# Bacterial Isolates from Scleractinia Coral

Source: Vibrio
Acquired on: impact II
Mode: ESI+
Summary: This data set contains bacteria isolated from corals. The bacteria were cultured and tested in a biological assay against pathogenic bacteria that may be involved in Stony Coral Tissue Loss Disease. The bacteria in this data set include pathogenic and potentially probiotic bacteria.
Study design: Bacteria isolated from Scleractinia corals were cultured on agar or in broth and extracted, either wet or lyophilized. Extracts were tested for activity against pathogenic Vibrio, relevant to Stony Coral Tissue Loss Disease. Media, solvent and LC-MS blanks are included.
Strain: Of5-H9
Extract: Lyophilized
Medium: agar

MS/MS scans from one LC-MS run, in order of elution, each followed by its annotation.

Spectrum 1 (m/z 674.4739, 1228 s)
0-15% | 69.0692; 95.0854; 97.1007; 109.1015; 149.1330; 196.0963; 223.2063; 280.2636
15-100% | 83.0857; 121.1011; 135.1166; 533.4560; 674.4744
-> Peaks explained: 533.4560 C34H61O4+, 135.1166 C10H15+, 95.0854 C7H11+, 83.0857 C6H11+. [M+H]+ of PE 31:2, C36H68NO8P (rule-based lipid annotation).

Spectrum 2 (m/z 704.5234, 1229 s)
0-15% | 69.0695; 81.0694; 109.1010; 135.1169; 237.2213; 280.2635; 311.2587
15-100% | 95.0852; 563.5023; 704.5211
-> Fragments: 563.5023 C36H67O4+, 95.0852 C7H11+, 81.0694 C6H9+. PE 33:1, C38H74NO8P, [M+H]+; phosphatidylethanolamine by its class-specific fragments.

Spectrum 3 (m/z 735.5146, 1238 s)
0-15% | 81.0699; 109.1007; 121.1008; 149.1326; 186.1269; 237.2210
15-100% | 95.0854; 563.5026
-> Fragments: 563.5026 C36H67O4+, 95.0854 C7H11+. Likely formula C39H75O10P ([M+H]+, ion C39H76O10P+). Likely class: Glycerophospholipids.

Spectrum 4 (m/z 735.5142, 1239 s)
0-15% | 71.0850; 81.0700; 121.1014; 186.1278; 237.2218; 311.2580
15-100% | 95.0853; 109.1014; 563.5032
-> Likely formula C39H75O10P ([M+H]+, ion C39H76O10P+). Likely class: Glycerophospholipids.

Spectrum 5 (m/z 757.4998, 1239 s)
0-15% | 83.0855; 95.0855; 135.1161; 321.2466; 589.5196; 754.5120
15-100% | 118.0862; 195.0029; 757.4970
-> Ion formula probably C39H75NaO10P+.

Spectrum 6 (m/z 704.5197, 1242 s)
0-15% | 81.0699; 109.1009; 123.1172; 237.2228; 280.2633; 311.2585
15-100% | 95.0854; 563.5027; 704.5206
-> Peaks explained: 563.5027 C36H67O4+, 280.2633 C18H34NO+, 123.1172 C9H15+, 109.1009 C8H13+, 95.0854 C7H11+, 81.0699 C6H9+. [M+H]+ of PE 33:1, C38H74NO8P (rule-based lipid annotation). Only the total of carbons and double bonds is known.

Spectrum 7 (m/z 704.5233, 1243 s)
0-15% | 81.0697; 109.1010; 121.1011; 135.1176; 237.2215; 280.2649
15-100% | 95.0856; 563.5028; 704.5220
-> Peaks explained: 563.5028 C36H67O4+, 109.1010 C8H13+, 95.0856 C7H11+, 81.0697 C6H9+. phosphatidylethanolamine; PE 33:1; C38H74NO8P; [M+H]+.

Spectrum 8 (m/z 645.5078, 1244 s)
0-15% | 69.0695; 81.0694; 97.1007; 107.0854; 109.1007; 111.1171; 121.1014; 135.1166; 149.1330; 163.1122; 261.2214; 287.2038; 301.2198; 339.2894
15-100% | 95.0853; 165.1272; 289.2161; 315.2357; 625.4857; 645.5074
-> Assigned ions: 289.2161 C19H29O2+, 165.1272 C11H17O+, 109.1007 C8H13+, 97.1007 C7H13+, 95.0853 C7H11+, 81.0694 C6H9+. Ion formula C40H69O6+; adduct and structure open.

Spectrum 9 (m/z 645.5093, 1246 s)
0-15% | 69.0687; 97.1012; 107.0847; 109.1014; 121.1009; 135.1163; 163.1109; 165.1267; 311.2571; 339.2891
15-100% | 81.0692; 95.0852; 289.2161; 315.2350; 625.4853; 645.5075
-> Ion formula C40H69O6+; adduct and structure open.

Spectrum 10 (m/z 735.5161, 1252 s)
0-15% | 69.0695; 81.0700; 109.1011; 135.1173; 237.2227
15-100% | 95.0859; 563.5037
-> Main product ions: 563.5037 C36H67O4+, 109.1011 C8H13+, 95.0859 C7H11+. Likely formula C39H75O10P ([M+H]+, ion C39H76O10P+). Likely class: Glycerophospholipids.

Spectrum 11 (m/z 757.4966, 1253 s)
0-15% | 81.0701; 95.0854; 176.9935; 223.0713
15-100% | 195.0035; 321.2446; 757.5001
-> Fragment formulas: 223.0713 C6H17NaO5P+, 195.0035 C3H9NaO6P+, 95.0854 C7H11+, 81.0701 C6H9+. Likely formula C39H75O10P ([M+Na]+, ion C39H75NaO10P+). Likely class: Glycerophospholipids.

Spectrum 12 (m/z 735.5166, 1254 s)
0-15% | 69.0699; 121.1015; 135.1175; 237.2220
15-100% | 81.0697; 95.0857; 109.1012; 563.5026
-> Main product ions: 563.5026 C36H67O4+, 109.1012 C8H13+, 95.0857 C7H11+. Likely formula C39H75O10P ([M+H]+, ion C39H76O10P+). Likely class: Glycerophospholipids.
